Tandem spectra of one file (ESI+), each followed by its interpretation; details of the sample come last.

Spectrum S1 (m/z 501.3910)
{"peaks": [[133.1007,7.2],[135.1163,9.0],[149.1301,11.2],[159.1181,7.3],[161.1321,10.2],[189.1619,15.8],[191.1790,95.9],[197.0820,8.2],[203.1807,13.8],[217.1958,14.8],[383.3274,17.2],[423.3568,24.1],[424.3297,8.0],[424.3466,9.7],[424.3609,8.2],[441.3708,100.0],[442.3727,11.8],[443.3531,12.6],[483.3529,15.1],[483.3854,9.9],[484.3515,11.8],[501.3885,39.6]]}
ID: Ion formula C32H53O4+; adduct and structure open. Class: Prenol lipids. (p = 1.00). It comes off at 11.0 min.
Peak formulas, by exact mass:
- 189.1619: C14H21+
- 191.1790: C14H23+
- 383.3274: C27H43O+
- 423.3568: C30H47O+
- 441.3708: C30H49O2+
- 501.3885: C32H53O4+ (precursor)

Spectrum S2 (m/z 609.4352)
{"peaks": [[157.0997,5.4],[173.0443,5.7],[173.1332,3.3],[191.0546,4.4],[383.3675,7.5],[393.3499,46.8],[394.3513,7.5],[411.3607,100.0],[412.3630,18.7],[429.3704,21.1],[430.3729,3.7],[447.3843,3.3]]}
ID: C35H61O8+; most likely C35H60O8 as [M+H]+. No structure assigned. (p = 0.93). It comes off at 11.0 min.
Peak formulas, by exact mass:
- 157.0997: C12H13+
- 191.0546: C7H11O6+
- 411.3607: C29H47O+
- 429.3704: C29H49O2+

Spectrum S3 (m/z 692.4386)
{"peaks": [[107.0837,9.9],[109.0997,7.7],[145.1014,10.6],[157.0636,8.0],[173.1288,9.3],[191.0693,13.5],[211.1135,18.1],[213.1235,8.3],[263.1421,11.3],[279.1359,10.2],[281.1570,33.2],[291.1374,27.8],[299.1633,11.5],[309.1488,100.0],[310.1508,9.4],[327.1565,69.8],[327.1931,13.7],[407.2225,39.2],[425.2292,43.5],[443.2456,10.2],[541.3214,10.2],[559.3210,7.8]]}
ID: Ion formula C38H62NO10+; adduct and structure open. Class: Prenol lipids. (p = 0.98). It comes off at 11.1 min.
Peak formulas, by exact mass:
- 107.0837: C8H11+
- 109.0997: C8H13+
- 157.0636: C11H9O+
- 191.0693: C11H11O3+
- 263.1421: C19H19O+
- 279.1359: C19H19O2+
- 281.1570: C12H25O7+
- 299.1633: C19H23O3+
- 309.1488: C23H19N+•
- 327.1565: C20H23O4+
- 327.1931: C21H27O3+
- 407.2225: C19H35O9+
- 443.2456: C22H37NO8+•
- 541.3214: C28H47NO9+•
- 559.3210: C32H47O8+

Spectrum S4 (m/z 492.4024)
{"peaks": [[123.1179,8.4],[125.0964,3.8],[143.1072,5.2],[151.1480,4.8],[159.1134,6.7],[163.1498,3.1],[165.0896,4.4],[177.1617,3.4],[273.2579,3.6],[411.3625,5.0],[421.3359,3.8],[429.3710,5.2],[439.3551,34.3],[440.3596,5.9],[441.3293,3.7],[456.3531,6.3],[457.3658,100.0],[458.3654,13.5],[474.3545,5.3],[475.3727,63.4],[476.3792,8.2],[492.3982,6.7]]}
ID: C30H54NO4+; most likely C30H50O4 as [M+NH4]+. No structure assigned. (p = 0.96). It comes off at 11.1 min.
Peak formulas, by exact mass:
- 165.0896: C10H13O2+
- 429.3710: C29H49O2+
- 439.3551: C30H47O2+
- 457.3658: C30H49O3+
- 475.3727: C30H51O4+
- 492.3982: C30H54NO4+ (precursor)

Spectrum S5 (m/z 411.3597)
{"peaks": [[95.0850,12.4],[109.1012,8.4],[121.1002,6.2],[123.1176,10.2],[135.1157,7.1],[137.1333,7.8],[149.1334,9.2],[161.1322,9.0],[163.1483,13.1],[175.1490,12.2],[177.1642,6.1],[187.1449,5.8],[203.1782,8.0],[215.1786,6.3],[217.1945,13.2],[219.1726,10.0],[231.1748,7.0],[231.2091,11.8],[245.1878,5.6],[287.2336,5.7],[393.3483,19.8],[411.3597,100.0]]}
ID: Ion formula C29H47O+; adduct and structure open. (p = 0.96). It comes off at 11.2 min.
Peak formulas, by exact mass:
- 95.0850: C7H11+
- 109.1012: C8H13+
- 203.1782: C15H23+
- 215.1786: C16H23+
- 217.1945: C16H25+
- 219.1726: C15H23O+
- 231.2091: C17H27+
- 245.1878: C17H25O+
- 287.2336: C20H31O+
- 393.3483: C29H45+
- 411.3597: C29H47O+ (precursor)

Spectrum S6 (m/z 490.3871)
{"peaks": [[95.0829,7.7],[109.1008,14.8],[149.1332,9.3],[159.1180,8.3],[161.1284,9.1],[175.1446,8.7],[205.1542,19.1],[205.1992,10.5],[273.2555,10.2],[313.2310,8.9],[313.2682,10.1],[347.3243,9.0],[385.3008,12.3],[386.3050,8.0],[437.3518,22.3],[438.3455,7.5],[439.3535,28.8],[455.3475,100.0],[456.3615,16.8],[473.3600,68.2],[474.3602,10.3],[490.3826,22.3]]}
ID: Ion formula C30H52NO4+; adduct and structure open. (p = 0.98). It comes off at 11.3 min.
Peak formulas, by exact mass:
- 109.1008: C8H13+
- 273.2555: C20H33+
- 455.3475: C30H47O3+
- 473.3600: C30H49O4+
- 490.3826: C30H52NO4+ (precursor)

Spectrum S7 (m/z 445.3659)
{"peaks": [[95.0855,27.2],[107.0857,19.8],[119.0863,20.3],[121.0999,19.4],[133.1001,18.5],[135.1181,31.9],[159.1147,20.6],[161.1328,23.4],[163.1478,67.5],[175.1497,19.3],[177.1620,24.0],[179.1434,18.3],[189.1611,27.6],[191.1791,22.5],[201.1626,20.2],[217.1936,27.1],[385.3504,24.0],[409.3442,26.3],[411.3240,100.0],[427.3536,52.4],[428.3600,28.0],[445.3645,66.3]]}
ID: Ion formula C29H49O3+; adduct and structure open. (p = 0.99). It comes off at 11.5 min.
Peak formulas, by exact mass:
- 95.0855: C7H11+
- 107.0857: C8H11+
- 159.1147: C12H15+
- 163.1478: C12H19+
- 177.1620: C13H21+
- 201.1626: C15H21+
- 217.1936: C16H25+
- 409.3442: C29H45O+
- 411.3240: C28H43O2+
- 427.3536: C29H47O2+
- 428.3600: C29H48O2+•
- 445.3645: C29H49O3+ (precursor)

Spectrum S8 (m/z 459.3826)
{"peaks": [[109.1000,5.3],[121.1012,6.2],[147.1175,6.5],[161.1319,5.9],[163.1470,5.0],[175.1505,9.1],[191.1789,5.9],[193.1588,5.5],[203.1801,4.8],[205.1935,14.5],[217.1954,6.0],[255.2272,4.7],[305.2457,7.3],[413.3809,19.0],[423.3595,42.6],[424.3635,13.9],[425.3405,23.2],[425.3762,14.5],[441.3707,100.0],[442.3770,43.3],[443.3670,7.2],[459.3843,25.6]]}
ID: Ion formula C30H51O3+; adduct and structure open. (p = 1.00). It comes off at 11.9 min.
Peak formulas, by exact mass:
- 109.1000: C8H13+
- 163.1470: C12H19+
- 191.1789: C14H23+
- 205.1935: C15H25+
- 305.2457: C20H33O2+
- 423.3595: C30H47O+
- 425.3405: C29H45O2+
- 441.3707: C30H49O2+
- 459.3843: C30H51O3+ (precursor)

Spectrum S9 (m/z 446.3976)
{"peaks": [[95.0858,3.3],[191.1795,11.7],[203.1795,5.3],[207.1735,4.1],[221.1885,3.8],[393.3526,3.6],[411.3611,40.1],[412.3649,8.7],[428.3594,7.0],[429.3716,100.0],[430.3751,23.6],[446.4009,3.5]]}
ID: Ion formula C29H52NO2+; adduct and structure open. (p = 1.00). It comes off at 11.9 min.
Peak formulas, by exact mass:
- 207.1735: C14H23O+
- 411.3611: C29H47O+
- 429.3716: C29H49O2+
- 446.4009: C29H52NO2+ (precursor)

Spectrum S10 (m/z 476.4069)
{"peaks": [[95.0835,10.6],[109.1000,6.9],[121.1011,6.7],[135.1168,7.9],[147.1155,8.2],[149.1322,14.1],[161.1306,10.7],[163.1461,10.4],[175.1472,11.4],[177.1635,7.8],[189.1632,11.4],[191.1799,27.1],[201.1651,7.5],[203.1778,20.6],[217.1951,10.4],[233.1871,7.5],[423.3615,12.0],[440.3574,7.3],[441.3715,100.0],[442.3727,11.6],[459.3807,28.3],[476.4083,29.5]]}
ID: C30H54NO3+; most likely C30H50O3 as [M+NH4]+. No structure assigned. (p = 0.97). It comes off at 12.0 min.
Peak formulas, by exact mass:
- 109.1000: C8H13+
- 163.1461: C12H19+
- 175.1472: C13H19+
- 189.1632: C14H21+
- 203.1778: C15H23+
- 233.1871: C16H25O+
- 441.3715: C30H49O2+
- 459.3807: C30H51O3+
- 476.4083: C30H54NO3+ (precursor)

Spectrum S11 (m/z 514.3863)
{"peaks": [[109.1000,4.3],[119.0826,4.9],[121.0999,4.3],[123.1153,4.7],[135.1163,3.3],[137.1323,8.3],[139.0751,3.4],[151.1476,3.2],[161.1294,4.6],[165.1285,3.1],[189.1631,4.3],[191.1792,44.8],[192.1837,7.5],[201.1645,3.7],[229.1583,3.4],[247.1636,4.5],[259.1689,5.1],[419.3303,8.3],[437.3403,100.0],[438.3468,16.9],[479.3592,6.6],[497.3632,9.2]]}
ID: C32H52NO4+; most likely C32H48O4 as [M+NH4]+. No structure assigned. (p = 0.94). It comes off at 12.1 min.
Candidates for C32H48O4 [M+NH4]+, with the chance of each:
- CC(=O)OC1CCC2(C)C(CCC3(C)C2CC=C2C4CC5(C)CC(OC5=O)C4(C)CCC23C)C1(C)C (0.05)
- CC(=O)OC1CCC2(C)C(CCC3(C)C2CCC2C4=C(C(C)C)C(=O)C(=O)C4(C)CCC23C)C1(C)C (0.05)
- CC(=O)OC1CCC2(C)C(CCC3(C)C2CCC2C4=C(C(C)C)C(=O)CC4(C=O)CCC23C)C1(C)C (0.04)
- something else (0.86)
Peak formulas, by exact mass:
- 109.1000: C8H13+
- 123.1153: C9H15+
- 137.1323: C10H17+
- 189.1631: C14H21+
- 437.3403: C30H45O2+
- 438.3468: C30H46O2+•

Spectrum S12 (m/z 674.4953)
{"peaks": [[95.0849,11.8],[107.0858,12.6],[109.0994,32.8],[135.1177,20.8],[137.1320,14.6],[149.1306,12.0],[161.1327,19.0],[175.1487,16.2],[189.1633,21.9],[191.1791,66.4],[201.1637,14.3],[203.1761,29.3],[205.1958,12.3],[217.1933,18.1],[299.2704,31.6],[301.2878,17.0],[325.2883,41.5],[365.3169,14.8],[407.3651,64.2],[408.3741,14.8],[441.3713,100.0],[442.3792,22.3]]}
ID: C40H68NO7+; most likely C40H64O7 as [M+NH4]+. No structure assigned. (p = 0.94). It comes off at 12.2 min.
Peak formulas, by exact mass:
- 95.0849: C7H11+
- 109.0994: C8H13+
- 137.1320: C10H17+
- 189.1633: C14H21+
- 217.1933: C16H25+
- 299.2704: C22H35+
- 301.2878: C22H37+
- 325.2883: C24H37+
- 365.3169: C27H41+
- 407.3651: C30H47+
- 408.3741: C30H48+•
- 441.3713: C30H49O2+
- 442.3792: C30H50O2+•

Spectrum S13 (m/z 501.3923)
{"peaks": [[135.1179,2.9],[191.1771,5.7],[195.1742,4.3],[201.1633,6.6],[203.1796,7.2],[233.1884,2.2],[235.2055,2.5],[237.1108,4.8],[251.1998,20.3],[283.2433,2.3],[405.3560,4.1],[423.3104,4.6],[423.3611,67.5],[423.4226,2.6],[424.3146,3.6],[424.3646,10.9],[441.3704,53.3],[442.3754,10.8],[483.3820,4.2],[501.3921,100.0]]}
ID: Best ion formula, uncertain: C32H53O4+. Class: Prenol lipids. (p = 0.81). It comes off at 12.2 min.
Peak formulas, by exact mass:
- 191.1771: C14H23+
- 201.1633: C15H21+
- 237.1108: C13H17O4+
- 251.1998: C16H27O2+
- 423.3611: C30H47O+
- 441.3704: C30H49O2+
- 483.3820: C32H51O3+
- 501.3921: C32H53O4+ (precursor)

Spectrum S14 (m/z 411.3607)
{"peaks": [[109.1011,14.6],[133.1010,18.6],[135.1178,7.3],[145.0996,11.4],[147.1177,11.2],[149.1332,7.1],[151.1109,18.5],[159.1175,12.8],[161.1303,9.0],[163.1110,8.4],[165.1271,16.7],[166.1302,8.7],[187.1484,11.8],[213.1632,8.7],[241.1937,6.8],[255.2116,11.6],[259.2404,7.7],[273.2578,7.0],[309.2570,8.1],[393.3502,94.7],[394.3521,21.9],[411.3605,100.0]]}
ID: Ion formula C29H47O+; adduct and structure open. Class: Steroids and steroid derivatives. (p = 0.95). It comes off at 12.3 min.
Candidates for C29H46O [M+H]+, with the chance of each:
- CCC(CCC(C)C1CCC2C3=CC=C4CC(O)CCC4(C)C3CCC21C)=C(C)C (0.09)
- Stigmasta-7,22E,25-trien-3beta-ol, C=C(C)C(C=CC(C)C1CCC2C3=CCC4CC(O)CCC4(C)C3CCC21C)CC (0.06)
- 24-Ecto, CCC(=CCC(C)C1CCC2C3=CC=C4CC(O)CCC4(C)C3CCC21C)C(C)C (0.05)
- 4,4-Dimethylcholesta-8,14,24-trienol, CC(C)=CCCC(C)C1CC=C2C3=C(CCC21C)C1(C)CCC(O)C(C)(C)C1CC3 (0.03)
- something else (0.77)
Peak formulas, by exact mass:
- 109.1011: C8H13+
- 145.0996: C11H13+
- 151.1109: C10H15O+
- 163.1110: C11H15O+
- 165.1271: C11H17O+
- 213.1632: C16H21+
- 241.1937: C18H25+
- 259.2404: C19H31+
- 309.2570: C23H33+
- 393.3502: C29H45+
- 411.3605: C29H47O+ (precursor)

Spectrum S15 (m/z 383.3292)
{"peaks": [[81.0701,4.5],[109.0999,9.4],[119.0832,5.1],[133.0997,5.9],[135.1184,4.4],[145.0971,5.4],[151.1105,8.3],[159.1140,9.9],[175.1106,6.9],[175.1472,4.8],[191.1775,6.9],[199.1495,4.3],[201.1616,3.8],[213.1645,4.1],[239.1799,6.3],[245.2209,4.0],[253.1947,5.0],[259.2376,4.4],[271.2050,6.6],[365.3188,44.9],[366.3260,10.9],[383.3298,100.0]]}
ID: Ion formula C27H43O+; adduct and structure open. (p = 0.99). It comes off at 12.3 min.
Candidates, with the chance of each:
- 7-dehydrodesmosterol, CC(C)=CCCC(C)C1CCC2C3=CC=C4CC(O)CCC4(C)C3CCC21C as [M+H]+ (0.23)
- alfacalcidol, C=C1C(=CC=C2CCCC3(C)C2CCC3C(C)CCCC(C)C)CC(O)CC1O as [M+H-H2O]+ (0.07)
- 24-Dehydroprevitamin D3, CC(C)=CCCC(C)C1CCC2C(C=CC3=C(C)CCC(O)C3)=CCCC21C as [M+H]+ (0.06)
- something else (0.64)
Peak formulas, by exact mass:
- 81.0701: C6H9+
- 109.0999: C8H13+
- 151.1105: C10H15O+
- 175.1106: C12H15O+
- 175.1472: C13H19+
- 191.1775: C14H23+
- 201.1616: C15H21+
- 271.2050: C19H27O+
- 365.3188: C27H41+
- 366.3260: C27H42+•
- 383.3298: C27H43O+ (precursor)

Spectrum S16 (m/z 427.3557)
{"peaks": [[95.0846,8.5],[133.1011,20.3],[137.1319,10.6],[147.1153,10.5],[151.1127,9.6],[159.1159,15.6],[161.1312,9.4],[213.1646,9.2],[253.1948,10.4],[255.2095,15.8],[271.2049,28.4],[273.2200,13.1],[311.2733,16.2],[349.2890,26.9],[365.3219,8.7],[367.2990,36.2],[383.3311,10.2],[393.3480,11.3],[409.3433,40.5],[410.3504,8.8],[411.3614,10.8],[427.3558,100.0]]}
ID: Ion formula C29H47O2+; adduct and structure open. Possibly formed in the source. (p = 0.92). It comes off at 12.3 min.
Peak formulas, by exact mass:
- 95.0846: C7H11+
- 137.1319: C10H17+
- 159.1159: C12H15+
- 255.2095: C19H27+
- 271.2049: C19H27O+
- 273.2200: C19H29O+
- 409.3433: C29H45O+
- 410.3504: C29H46O+•
- 427.3558: C29H47O2+ (precursor)

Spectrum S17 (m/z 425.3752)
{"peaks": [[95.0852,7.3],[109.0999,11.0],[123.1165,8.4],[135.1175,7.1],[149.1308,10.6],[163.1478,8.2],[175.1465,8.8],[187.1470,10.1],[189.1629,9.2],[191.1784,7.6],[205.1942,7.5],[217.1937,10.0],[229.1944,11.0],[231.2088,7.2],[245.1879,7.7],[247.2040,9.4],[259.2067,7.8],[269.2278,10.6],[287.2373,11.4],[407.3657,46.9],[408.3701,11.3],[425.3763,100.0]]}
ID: Ion formula C30H49O+; adduct and structure open. (p = 0.99). It comes off at 12.6 min.
Peak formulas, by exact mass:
- 95.0852: C7H11+
- 109.0999: C8H13+
- 123.1165: C9H15+
- 163.1478: C12H19+
- 175.1465: C13H19+
- 187.1470: C14H19+
- 189.1629: C14H21+
- 191.1784: C14H23+
- 205.1942: C15H25+
- 217.1937: C16H25+
- 229.1944: C17H25+
- 231.2088: C17H27+
- 245.1879: C17H25O+
- 247.2040: C17H27O+
- 407.3657: C30H47+
- 425.3763: C30H49O+ (precursor)

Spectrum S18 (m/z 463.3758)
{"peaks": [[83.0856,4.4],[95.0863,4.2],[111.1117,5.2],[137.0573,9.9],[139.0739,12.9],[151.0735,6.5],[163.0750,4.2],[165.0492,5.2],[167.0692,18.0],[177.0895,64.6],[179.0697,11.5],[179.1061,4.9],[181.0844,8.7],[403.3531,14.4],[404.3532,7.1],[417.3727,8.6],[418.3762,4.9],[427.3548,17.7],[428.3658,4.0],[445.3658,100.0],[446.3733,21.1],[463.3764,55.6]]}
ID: Ion formula C29H51O4+; adduct and structure open. (p = 1.00). It comes off at 12.6 min.
Peak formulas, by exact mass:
- 83.0856: C6H11+
- 139.0739: C8H11O2+
- 151.0735: C9H11O2+
- 163.0750: C10H11O2+
- 167.0692: C9H11O3+
- 177.0895: C11H13O2+
- 179.0697: C10H11O3+
- 179.1061: C11H15O2+
- 181.0844: C10H13O3+
- 403.3531: C27H47O2+
- 427.3548: C29H47O2+
- 445.3658: C29H49O3+
- 446.3733: C29H50O3+•
- 463.3764: C29H51O4+ (precursor)

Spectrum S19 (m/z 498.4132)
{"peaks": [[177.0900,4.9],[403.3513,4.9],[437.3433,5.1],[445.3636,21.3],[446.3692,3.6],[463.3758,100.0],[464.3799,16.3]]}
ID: C29H56NO5+; most likely C29H52O5 as [M+NH4]+. No structure assigned. (p = 0.92). It comes off at 12.7 min.
Candidates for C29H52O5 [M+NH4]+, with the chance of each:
- CCCCCCCCCCCCC(O)CC1OC2OC3(C)CCC4C(C)CCC(C1C)C24OO3 (0.10)
- something else (0.90)
Peak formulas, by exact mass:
- 177.0900: C11H13O2+
- 445.3636: C29H49O3+
- 463.3758: C29H51O4+

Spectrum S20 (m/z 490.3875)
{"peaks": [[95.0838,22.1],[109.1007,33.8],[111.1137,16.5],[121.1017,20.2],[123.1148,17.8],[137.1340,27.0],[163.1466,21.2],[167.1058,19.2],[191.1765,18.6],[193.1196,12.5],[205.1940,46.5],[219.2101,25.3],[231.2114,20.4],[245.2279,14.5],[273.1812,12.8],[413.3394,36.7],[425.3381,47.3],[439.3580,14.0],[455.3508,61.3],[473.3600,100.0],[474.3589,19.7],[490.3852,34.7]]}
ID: C30H52NO4+; most likely C30H48O4 as [M+NH4]+. No structure assigned. (p = 0.91). It comes off at 12.7 min.
Peak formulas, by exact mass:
- 95.0838: C7H11+
- 109.1007: C8H13+
- 163.1466: C12H19+
- 167.1058: C10H15O2+
- 205.1940: C15H25+
- 219.2101: C16H27+
- 273.1812: C18H25O2+
- 413.3394: C28H45O2+
- 425.3381: C29H45O2+
- 455.3508: C30H47O3+
- 473.3600: C30H49O4+
- 490.3852: C30H52NO4+ (precursor)

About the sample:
Source: Euphorbia lagascae
Instrument: maXis
Material: whole plant, pooled specimens
Extract: ethyl acetate then acetonitrile
Method: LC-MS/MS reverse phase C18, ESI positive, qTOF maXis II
Setting: botanical garden greenhouse
Title: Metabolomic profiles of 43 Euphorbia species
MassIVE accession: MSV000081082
